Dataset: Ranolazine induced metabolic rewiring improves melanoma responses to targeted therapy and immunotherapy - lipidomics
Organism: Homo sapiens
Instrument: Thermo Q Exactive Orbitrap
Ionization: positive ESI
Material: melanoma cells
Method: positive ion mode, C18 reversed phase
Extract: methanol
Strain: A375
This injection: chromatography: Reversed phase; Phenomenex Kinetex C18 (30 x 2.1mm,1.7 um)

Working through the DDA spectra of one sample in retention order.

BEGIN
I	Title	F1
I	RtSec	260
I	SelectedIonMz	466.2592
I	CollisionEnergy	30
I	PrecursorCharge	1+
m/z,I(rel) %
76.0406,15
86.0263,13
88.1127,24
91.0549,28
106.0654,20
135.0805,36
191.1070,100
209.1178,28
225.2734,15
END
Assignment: Ion formula C28H36NO5+; adduct and structure open. Likely class: Benzene and substituted derivatives. Confidence 0.93.
Peaks: 91.0549: C7H7+; 135.0805: C9H11O+; 191.1070: C12H15O2+; 209.1178: C12H17O3+

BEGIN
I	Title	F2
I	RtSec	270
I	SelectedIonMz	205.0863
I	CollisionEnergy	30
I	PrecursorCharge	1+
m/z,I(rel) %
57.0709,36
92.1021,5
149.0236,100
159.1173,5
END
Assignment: Ion formula C12H13O3+; adduct and structure open. Confidence 0.94.
Peaks: 57.0709: C4H9+; 149.0236: C8H5O3+
Chance of each structure for C12H14O4 [M+H-H2O]+: Diethyl phthalate, CCOC(=O)c1ccccc1C(=O)OCC: 22%; Monobutyl phthalate, CCCCOC(=O)c1ccccc1C(=O)O: 9%; not listed: 69%

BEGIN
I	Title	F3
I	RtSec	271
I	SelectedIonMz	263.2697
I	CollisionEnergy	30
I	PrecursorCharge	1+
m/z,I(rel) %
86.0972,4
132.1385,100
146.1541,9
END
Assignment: No confident match or formula.

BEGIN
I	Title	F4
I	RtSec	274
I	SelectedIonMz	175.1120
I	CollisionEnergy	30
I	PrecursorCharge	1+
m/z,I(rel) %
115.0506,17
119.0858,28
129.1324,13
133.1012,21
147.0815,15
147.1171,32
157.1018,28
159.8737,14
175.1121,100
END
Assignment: Ion formula C12H15O+; adduct and structure open. Confidence 0.97.
Peaks: 119.0858: C9H11+; 133.1012: C10H13+; 147.0815: C10H11O+; 147.1171: C11H15+; 157.1018: C12H13+; 175.1121: precursor

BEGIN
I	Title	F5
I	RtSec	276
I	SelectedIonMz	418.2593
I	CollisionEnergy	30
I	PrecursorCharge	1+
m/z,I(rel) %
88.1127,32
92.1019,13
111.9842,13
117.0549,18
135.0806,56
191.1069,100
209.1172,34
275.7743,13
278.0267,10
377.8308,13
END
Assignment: Ion formula C24H36NO5+; adduct and structure open. Likely class: Benzene and substituted derivatives. Confidence 1.00.
Peaks: 117.0549: C5H9O3+; 135.0806: C9H11O+; 191.1069: C12H15O2+

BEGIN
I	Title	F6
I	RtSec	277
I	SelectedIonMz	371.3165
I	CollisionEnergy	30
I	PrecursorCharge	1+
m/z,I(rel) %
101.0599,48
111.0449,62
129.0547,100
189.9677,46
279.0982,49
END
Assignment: Ion formula C22H43O4+; adduct and structure open. Confidence 0.98.
Peaks: 101.0599: C5H9O2+; 111.0449: C6H7O2+; 129.0547: C6H9O3+

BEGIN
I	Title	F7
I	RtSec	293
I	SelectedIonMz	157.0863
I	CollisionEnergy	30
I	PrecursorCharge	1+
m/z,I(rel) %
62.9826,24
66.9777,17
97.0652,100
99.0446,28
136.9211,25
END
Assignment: Ion formula C8H13O3+; adduct and structure open. Confidence 0.96.
Peaks: 97.0652: C6H9O+; 99.0446: C5H7O2+

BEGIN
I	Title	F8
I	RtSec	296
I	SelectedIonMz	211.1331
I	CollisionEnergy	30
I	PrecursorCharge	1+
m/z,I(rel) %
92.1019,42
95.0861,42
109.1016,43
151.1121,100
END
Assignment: Ion formula C12H19O3+; adduct and structure open. Confidence 0.99.
Peaks: 95.0861: C7H11+; 109.1016: C8H13+; 151.1121: C10H15O+
Chance of each structure for C12H18O3 [M+H]+: (1,7,7-trimethyl-5-oxo-2-bicyclo[2.2.1]heptanyl) acetate, CC(=O)OC1CC2C(=O)CC1(C)C2(C)C: 14%; 3-(2-methylhept-1-enyl)oxolane-2,5-dione, CCCCCC(C)=CC1CC(=O)OC1=O: 4%; not listed: 82%
